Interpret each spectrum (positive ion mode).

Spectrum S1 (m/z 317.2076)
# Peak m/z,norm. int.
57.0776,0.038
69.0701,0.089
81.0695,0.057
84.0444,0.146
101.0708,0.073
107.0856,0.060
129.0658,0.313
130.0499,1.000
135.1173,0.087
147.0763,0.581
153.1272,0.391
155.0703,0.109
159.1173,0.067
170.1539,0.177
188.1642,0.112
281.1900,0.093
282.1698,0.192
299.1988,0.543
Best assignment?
Likely formula C15H28N2O5 ([M+H]+, ion C15H29N2O5+). Likely class: Carboxylic acids and derivatives. Retention time: 721 s.
Chance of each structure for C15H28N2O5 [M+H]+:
- 3-hydroxydecanoyl glutamine, CCCCCCCC(O)CC(=O)NC(CCC(N)=O)C(=O)O (in silico) (0.12)
- NC(=O)CCC(NC(=O)CCCCCCCCCO)C(=O)O (in silico) (0.03)
- something else (0.85)
Peaks:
- 69.0701 C5H9+
- 81.0695 C6H9+
- 84.0444 C4H6NO+
- 101.0708 C4H9N2O+
- 107.0856 C8H11+
- 129.0658 C5H9N2O2+ (C10H20O3 lost)
- 130.0499 C5H8NO3+ (C10H21NO2 lost)
- 135.1173 C10H15+ (C5H14N2O5 lost)
- 147.0763 C5H11N2O3+ (C10H18O2 lost)
- 153.1272 C10H17O+ (C5H12N2O4 lost)
- 155.0703 C8H11O3+ (C7H18N2O2 lost)
- 159.1173 C12H15+ (C3H14N2O5 lost)
- 170.1539 C10H20NO+ (C5H9NO4 lost)
- 188.1642 C10H22NO2+ (C5H7NO3 lost)
- 282.1698 C15H24NO4+ (H2O + NH3 lost)

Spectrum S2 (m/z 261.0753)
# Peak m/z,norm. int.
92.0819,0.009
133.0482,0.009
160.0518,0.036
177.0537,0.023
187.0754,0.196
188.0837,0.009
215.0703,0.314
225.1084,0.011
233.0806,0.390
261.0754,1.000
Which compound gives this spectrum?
Ion formula C14H13O5+; adduct and structure open. Retention time: 725 s.
Peaks:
- 177.0537 C10H9O3+ (C4H4O2 lost)
- 187.0754 C12H11O2+ (C2H2O3 lost)
- 215.0703 C13H11O3+ (CH2O2 lost)
- 233.0806 C13H13O4+ (CO lost)
- 261.0754 C14H13O5+ (precursor)

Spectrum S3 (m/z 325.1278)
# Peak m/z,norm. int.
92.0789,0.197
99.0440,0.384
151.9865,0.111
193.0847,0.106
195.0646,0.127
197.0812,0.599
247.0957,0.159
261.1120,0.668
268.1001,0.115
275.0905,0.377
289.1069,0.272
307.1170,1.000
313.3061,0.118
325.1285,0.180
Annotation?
Likely formula C16H20O7 ([M+H]+, ion C16H21O7+). Retention time: 732 s.
Peaks:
- 99.0440 C5H7O2+
- 195.0646 C10H11O4+ (C6H10O3 lost)
- 197.0812 C10H13O4+ (C6H8O3 lost)
- 247.0957 C14H15O4+ (C2H6O3 lost)
- 261.1120 C15H17O4+ (CH2O2 + H2O lost)
- 275.0905 C15H15O5+ (CH6O2 lost)
- 289.1069 C16H17O5+ (2 H2O lost)
- 307.1170 C16H19O6+ (H2O lost)
- 325.1285 C16H21O7+ (precursor)

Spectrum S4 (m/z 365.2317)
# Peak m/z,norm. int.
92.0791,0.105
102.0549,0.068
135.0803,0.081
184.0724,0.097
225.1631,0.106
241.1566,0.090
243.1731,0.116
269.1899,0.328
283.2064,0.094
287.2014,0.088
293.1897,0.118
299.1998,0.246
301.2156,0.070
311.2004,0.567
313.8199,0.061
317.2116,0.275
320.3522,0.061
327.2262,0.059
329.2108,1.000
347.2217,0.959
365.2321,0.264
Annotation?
Ion formula C21H33O5+; adduct and structure open. Likely class: Steroids and steroid derivatives. Retention time: 684 s.
Peaks:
- 135.0803 C9H11O+
- 269.1899 C19H25O+ (C2H8O4 lost)
- 283.2064 C20H27O+ (CH6O4 lost)
- 287.2014 C19H27O2+ (C2H6O3 lost)
- 293.1897 C21H25O+ (H8O4 lost)
- 299.1998 C20H27O2+ (CH6O3 lost)
- 301.2156 C20H29O2+ (CH2O2 + H2O lost)
- 311.2004 C21H27O2+ (3 H2O lost)
- 317.2116 C20H29O3+ (CH4O2 lost)
- 329.2108 C21H29O3+ (2 H2O lost)
- 347.2217 C21H31O4+ (H2O lost)
- 365.2321 C21H33O5+ (precursor)

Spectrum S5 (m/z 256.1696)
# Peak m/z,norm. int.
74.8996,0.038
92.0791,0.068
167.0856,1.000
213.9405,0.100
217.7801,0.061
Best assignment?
Ion formula C17H22NO+; adduct and structure open. Likely class: Benzene and substituted derivatives. Retention time: 708 s.
Peaks:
- 167.0856 C13H11+ (C4H11NO lost)

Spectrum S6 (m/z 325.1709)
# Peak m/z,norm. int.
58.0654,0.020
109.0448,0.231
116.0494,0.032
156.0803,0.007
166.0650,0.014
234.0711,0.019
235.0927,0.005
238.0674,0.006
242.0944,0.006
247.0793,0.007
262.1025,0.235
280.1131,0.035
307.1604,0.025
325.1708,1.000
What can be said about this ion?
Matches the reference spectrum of Citalopram. Formula C20H21FN2O, ion [M+H]+, structure c1cc(C2(CCCN(C)C)OCc3cc(C#N)ccc32)ccc1F. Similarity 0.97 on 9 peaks. Retention time: 710 s.
Peaks:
- 58.0654 C3H8N+ dimethyliminium
- 109.0448 C7H6F+ fluorobenzyl
- 116.0494 C8H6N+
- 156.0803 C11H10N+ (C9H12FNO lost)
- 166.0650 C12H8N+ (C8H14FNO lost)
- 262.1025 C18H13FN+ (C2H9NO lost)
- 280.1131 C18H15FNO+ (C2H7N lost)
- 307.1604 C20H20FN2+ (H2O lost)
- 325.1708 C20H22FN2O+ (precursor)

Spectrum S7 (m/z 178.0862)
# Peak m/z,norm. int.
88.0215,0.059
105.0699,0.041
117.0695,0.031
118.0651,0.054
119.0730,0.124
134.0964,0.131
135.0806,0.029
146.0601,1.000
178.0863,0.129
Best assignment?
Likely formula C10H11NO2 ([M+H]+, ion C10H12NO2+). Retention time: 700 s.
Chance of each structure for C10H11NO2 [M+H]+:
- methyl 2,3-dihydroindole-1-carboxylate, COC(=O)N1CCc2ccccc21 (0.41)
- 4-methoxy-3,4-dihydro-2H-isoquinolin-1-one, COC1CNC(=O)c2ccccc21 (0.03)
- something else (0.56)
Peaks:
- 105.0699 C8H9+ (C2H3NO2 lost)
- 118.0651 C8H8N+ (C2H4O2 lost)
- 119.0730 C8H9N+•
- 134.0964 C9H12N+ (CO2 lost)
- 146.0601 C9H8NO+ (CH4O lost)
- 178.0863 C10H12NO2+ (precursor)

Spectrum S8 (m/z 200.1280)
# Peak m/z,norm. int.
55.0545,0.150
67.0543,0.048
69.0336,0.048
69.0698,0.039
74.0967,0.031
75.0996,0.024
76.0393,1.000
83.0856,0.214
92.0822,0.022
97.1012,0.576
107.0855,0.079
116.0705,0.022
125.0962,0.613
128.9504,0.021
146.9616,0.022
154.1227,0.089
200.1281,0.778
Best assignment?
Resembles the [M+H]+ spectrum of *N=CC(=O)O with * = one 8:1 acyl chain (m/z 198.1125); the precursor differs by +H2. Ion C10H18NO3+, neutral C10H17NO3. The scaffold is a hypothesis. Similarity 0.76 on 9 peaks. Retention time: 712 s.
Peaks:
- 55.0545 C4H7+ (C6H11NO3 lost)
- 67.0543 C5H7+ (C5H11NO3 lost)
- 69.0698 C5H9+ (C5H9NO3 lost)
- 76.0393 C2H6NO2+ (C8H12O lost)
- 83.0856 C6H11+ (C4H7NO3 lost)
- 97.1012 C7H13+ (C3H5NO3 lost)
- 107.0855 C8H11+ (C2H7NO3 lost)
- 125.0962 C8H13O+ (C2H5NO2 lost)
- 154.1227 C9H16NO+ (CH2O2 lost)
- 200.1281 C10H18NO3+ (precursor)

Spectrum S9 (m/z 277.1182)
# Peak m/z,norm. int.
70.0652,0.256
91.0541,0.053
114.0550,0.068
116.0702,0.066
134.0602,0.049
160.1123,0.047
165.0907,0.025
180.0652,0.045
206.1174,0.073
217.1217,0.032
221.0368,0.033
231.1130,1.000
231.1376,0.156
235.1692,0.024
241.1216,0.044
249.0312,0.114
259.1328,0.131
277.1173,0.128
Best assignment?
Best ion formula, uncertain: C14H17N2O4+. Retention time: 704 s.
Peaks:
- 70.0652 C4H8N+
- 91.0541 C7H7+ (C7H10N2O4 lost)
- 114.0550 C5H8NO2+ (C9H9NO2 lost)
- 116.0702 C5H10NO2+ (C9H7NO2 lost)
- 134.0602 C8H8NO+ (C6H9NO3 lost)
- 160.1123 C11H14N+ (C3H3NO4 lost)
- 180.0652 C9H10NO3+ (C5H7NO lost)
- 206.1174 C12H16NO2+ (C2HNO2 lost)
- 231.1130 C13H15N2O2+ (CH2O2 lost)
- 277.1173 C14H17N2O4+ (precursor)

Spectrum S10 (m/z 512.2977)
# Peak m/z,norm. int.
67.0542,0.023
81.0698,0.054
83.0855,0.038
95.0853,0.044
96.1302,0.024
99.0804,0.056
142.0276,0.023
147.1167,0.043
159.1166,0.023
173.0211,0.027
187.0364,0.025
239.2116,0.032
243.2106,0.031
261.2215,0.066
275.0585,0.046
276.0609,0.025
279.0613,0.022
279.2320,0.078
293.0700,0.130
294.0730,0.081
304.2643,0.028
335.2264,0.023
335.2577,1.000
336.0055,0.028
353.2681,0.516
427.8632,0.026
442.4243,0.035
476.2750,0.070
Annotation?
Ion formula C23H47NO9P+; adduct and structure open. Likely class: Glycerophospholipids. Retention time: 732 s.
Peaks:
- 81.0698 C6H9+
- 95.0853 C7H11+
- 99.0804 C6H11O+
- 147.1167 C11H15+
- 261.2215 C18H29O+
- 279.2320 C18H31O2+
- 335.2577 C21H35O3+ (C2H12NO6P lost)
- 353.2681 C21H37O4+ (C2H10NO5P lost)

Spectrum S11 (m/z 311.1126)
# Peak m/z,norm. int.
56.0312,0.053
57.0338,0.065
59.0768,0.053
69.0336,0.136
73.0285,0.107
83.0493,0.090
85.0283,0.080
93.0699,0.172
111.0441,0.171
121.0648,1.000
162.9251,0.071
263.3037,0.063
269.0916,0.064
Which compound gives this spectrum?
Ion formula C15H19O7+; adduct and structure open. Retention time: 714 s.
Peaks:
- 57.0338 C3H5O+
- 69.0336 C4H5O+
- 73.0285 C3H5O2+
- 83.0493 C5H7O+
- 85.0283 C4H5O2+
- 93.0699 C7H9+
- 111.0441 C6H7O2+
- 121.0648 C8H9O+ (C7H10O6 lost)

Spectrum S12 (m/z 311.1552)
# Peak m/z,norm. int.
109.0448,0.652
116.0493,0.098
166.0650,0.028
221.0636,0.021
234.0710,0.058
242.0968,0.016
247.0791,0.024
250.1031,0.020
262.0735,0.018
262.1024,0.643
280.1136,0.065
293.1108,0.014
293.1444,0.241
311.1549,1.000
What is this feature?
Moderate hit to N-desmethyl-citalopram, CNCCCC1(c2ccc(F)cc2)OCc2cc(C#N)ccc21; C19H19FN2O as [M+H]+. The formula is firmer than the structure. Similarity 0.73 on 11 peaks. Retention time: 703 s.
Peaks:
- 109.0448 C7H6F+
- 166.0650 C12H8N+ (C7H12FNO lost)
- 234.0710 C16H9FN+ (C3H11NO lost)
- 242.0968 C15H13FNO+ (C4H7N lost)
- 250.1031 C17H13FN+ (C2H7NO lost)
- 262.1024 C18H13FN+ (CH7NO lost)
- 293.1444 C19H18FN2+ (H2O lost)
- 311.1549 C19H20FN2O+ (precursor)

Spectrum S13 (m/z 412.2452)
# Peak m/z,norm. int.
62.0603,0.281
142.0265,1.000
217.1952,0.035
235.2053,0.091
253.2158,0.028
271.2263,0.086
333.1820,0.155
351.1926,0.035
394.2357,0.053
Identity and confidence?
Likely formula C18H38NO7P ([M+H]+, ion C18H39NO7P+). Retention time: 724 s.
Peaks:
- 62.0603 C2H8NO+
- 142.0265 C2H9NO4P+
- 235.2053 C16H27O+ (C2H12NO6P lost)
- 271.2263 C16H31O3+ (C2H8NO4P lost)
- 333.1820 C16H30O5P+ (C2H9NO2 lost)
- 394.2357 C18H37NO6P+ (H2O lost)

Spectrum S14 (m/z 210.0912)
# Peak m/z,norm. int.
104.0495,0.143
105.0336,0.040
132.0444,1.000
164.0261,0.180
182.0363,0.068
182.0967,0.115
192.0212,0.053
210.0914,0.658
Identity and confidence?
Likely formula C14H11NO ([M+H]+, ion C14H12NO+). Retention time: 697 s.
Peaks:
- 104.0495 C7H6N+ (C7H6O lost)
- 132.0444 C8H6NO+ (C6H6 lost)
- 182.0967 C13H12N+ (CO lost)
- 210.0914 C14H12NO+ (precursor)

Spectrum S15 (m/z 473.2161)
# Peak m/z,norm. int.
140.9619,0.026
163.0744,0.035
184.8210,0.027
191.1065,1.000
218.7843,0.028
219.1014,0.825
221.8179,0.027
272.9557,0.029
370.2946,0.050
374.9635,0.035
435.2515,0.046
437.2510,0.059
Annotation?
Ion formula C26H33O8+; adduct and structure open. Retention time: 733 s.
Peaks:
- 191.1065 C12H15O2+
- 219.1014 C13H15O3+

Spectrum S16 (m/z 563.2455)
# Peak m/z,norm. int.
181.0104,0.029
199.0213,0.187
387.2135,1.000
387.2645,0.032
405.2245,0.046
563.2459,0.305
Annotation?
Likely formula C27H40O11 ([M+Na]+, ion C27H40NaO11+). Retention time: 705 s.
Chance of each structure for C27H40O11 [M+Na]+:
- Tetrahydroaldosterone-3-glucuronide, CC12CCC(OC3OC(C(=O)O)C(O)C(O)C3O)CC1CCC1C2C2CC3(C(O)O2)C(C(=O)CO)CCC13 (0.16)
- CC12CCC(O)CC1CCC1C2C(=O)CC2(C)C1CCC2(O)C(=O)COC1OC(C(=O)O)C(O)C(O)C1O (0.12)
- something else (0.72)
Peaks:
- 199.0213 C6H8NaO6+
- 387.2135 C21H32NaO5+ (C6H8O6 lost)
- 405.2245 C21H34NaO6+ (C6H6O5 lost)
- 563.2459 C27H40NaO11+ (precursor)

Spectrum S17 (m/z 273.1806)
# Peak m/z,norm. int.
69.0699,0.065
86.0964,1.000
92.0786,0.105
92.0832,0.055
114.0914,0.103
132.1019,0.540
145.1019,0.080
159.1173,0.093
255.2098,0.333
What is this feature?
Likely formula C13H24N2O4 ([M+H]+, ion C13H25N2O4+). Likely class: Carboxylic acids and derivatives. Retention time: 692 s.
Peaks:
- 69.0699 C5H9+
- 86.0964 C5H12N+ (C8H13NO4 lost)
- 114.0914 C6H12NO+ (C7H13NO3 lost)
- 132.1019 C6H14NO2+ (C7H11NO2 lost)
- 145.1019 C11H13+ (C2H12N2O4 lost)
- 159.1173 C12H15+ (CH10N2O4 lost)

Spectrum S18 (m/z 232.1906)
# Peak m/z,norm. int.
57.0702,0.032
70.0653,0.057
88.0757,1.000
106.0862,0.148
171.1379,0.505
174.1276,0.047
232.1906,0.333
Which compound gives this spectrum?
Likely formula C12H25NO3 ([M+H]+, ion C12H26NO3+). Likely class: Fatty Acyls. Retention time: 697 s.
Chance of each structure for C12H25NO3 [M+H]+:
- N,N-bis(2-hydroxyethyl)octanamide, CCCCCCCC(=O)N(CCO)CCO (0.41)
- 2-(2-hydroxyethylamino)ethyl octanoate, CCCCCCCC(=O)OCCNCCO (0.20)
- something else (0.39)
Peaks:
- 70.0653 C4H8N+ (C8H18O3 lost)
- 88.0757 C4H10NO+ (C8H16O2 lost)
- 106.0862 C4H12NO2+ (C8H14O lost)
- 171.1379 C10H19O2+ (C2H7NO lost)
- 232.1906 C12H26NO3+ (precursor)

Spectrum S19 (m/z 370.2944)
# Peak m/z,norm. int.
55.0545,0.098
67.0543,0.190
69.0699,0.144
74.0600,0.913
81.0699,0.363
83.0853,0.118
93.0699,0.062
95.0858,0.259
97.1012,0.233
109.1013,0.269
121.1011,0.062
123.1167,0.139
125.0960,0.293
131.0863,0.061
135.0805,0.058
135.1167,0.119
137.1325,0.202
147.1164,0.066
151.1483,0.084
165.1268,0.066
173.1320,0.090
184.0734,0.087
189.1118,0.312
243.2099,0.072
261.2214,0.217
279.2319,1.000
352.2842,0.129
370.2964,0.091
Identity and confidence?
Ion formula C21H40NO4+; adduct and structure open. Retention time: 723 s.
Peaks:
- 55.0545 C4H7+
- 67.0543 C5H7+
- 69.0699 C5H9+
- 74.0600 C3H8NO+
- 81.0699 C6H9+
- 83.0853 C6H11+
- 93.0699 C7H9+
- 95.0858 C7H11+
- 97.1012 C7H13+
- 109.1013 C8H13+
- 121.1011 C9H13+
- 123.1167 C9H15+
- 125.0960 C8H13O+
- 131.0863 C10H11+
- 135.0805 C9H11O+
- 135.1167 C10H15+
- 137.1325 C10H17+
- 147.1164 C11H15+
- 151.1483 C11H19+
- 165.1268 C11H17O+
- 173.1320 C13H17+ (C8H23NO4 lost)
- 189.1118 C9H17O4+ (C12H23N lost)
- 243.2099 C18H27+ (C3H13NO4 lost)
- 261.2214 C18H29O+ (C3H11NO3 lost)
- 279.2319 C18H31O2+ (C3H9NO2 lost)
- 352.2842 C21H38NO3+ (H2O lost)
- 370.2964 C21H40NO4+ (precursor)

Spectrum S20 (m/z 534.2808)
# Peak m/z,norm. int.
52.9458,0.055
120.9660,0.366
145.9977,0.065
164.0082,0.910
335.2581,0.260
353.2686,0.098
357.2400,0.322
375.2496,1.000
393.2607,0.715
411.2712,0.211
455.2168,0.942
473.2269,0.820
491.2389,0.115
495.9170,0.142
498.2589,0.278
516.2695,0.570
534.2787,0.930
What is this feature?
Likely formula C23H46NO9P ([M+Na]+, ion C23H46NNaO9P+). Retention time: 695 s.
Peaks:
- 145.9977 C2H6NNaO3P+
- 164.0082 C2H8NNaO4P+
- 335.2581 C21H35O3+ (C2H11NNaO6P lost)
- 353.2686 C21H37O4+ (C2H9NNaO5P lost)
- 393.2607 C21H38NaO5+ (C2H8NO4P lost)
- 411.2712 C21H40NaO6+ (C2H6NO3P lost)
- 473.2269 C21H39NaO8P+ (C2H7NO lost)
- 491.2389 C21H41NaO9P+ (C2H5N lost)
- 516.2695 C23H44NNaO8P+ (H2O lost)
- 534.2787 C23H46NNaO9P+ (precursor)

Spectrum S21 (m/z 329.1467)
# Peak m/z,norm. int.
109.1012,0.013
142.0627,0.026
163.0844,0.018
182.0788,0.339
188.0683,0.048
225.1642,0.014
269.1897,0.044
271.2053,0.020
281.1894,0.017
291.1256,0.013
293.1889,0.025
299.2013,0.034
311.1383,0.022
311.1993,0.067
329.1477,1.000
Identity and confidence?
Likely formula C16H22N2O4 ([M+Na]+, ion C16H22N2NaO4+). Retention time: 705 s.
Peaks:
- 142.0627 C8H9NNa+ (C8H13NO4 lost)
- 163.0844 C7H12N2NaO+ (C9H10O3 lost)
- 182.0788 C7H13NNaO3+ (C9H9NO lost)
- 188.0683 C9H11NNaO2+ (C7H11NO2 lost)
- 329.1477 C16H22N2NaO4+ (precursor)

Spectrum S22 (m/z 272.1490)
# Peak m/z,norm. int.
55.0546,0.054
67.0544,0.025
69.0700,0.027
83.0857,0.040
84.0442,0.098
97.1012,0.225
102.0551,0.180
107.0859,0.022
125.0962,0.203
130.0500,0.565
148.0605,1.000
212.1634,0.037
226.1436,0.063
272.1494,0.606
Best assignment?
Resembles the [M+H-H2O]+ spectrum of 3-hydroxylauroyl glutamic acid (CCCCCCCCCC(O)CC(=O)NC(CCC(=O)O)C(=O)O, m/z 328.2118); the precursor differs by -C4H8. That gives C13H22NO5+. The link is tentative. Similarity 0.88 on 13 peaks. Retention time: 700 s.
Peaks:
- 55.0546 C4H7+
- 67.0544 C5H7+
- 69.0700 C5H9+
- 83.0857 C6H11+ (C7H11NO5 lost)
- 84.0442 C4H6NO+ (C9H16O4 lost)
- 97.1012 C7H13+ (C6H9NO5 lost)
- 102.0551 C4H8NO2+ (C9H14O3 lost)
- 107.0859 C8H11+ (C5H11NO5 lost)
- 125.0962 C8H13O+ (C5H9NO4 lost)
- 130.0500 C5H8NO3+ (C8H14O2 lost)
- 148.0605 C5H10NO4+ (C8H12O lost)
- 226.1436 C12H20NO3+ (CH2O2 lost)
- 272.1494 C13H22NO5+ (precursor)

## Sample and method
Organism or sample type: Homo sapiens
Material: vaginal fluid
Method: LC-MS/MS positive, data-dependent MS2 setting IE0
Study: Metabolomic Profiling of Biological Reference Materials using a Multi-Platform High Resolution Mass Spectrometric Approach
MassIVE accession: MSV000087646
